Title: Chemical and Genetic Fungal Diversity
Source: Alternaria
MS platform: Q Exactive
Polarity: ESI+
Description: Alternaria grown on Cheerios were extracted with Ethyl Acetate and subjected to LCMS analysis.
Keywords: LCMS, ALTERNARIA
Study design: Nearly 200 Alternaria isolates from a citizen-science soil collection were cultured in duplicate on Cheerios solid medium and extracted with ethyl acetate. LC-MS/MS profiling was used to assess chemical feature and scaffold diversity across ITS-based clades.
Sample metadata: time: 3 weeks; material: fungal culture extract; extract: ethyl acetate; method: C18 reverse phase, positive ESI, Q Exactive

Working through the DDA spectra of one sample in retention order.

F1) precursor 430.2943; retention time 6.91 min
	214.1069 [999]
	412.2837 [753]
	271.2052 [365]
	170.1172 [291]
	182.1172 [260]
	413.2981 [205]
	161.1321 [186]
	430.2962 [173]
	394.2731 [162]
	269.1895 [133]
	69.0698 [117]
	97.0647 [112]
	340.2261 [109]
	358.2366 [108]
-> C26H39NO4, [M+H]+: CCC(C)c1c(O)c(C(=O)C2C3C(C)CC(C)CC3C=CC2C2(C)OC2C)c(O)n1C or an isomer (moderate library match).

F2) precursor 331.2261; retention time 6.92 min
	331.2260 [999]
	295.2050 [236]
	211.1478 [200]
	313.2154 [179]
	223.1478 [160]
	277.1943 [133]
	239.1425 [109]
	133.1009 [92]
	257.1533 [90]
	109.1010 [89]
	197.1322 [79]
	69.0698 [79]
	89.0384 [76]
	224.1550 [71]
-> The ion is C21H31O3+. (p = 1.00)

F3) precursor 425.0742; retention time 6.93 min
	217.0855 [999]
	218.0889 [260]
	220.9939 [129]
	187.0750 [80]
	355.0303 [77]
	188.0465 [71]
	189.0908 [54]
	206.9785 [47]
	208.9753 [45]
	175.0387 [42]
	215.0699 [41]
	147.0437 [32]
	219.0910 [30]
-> No confident match or formula.
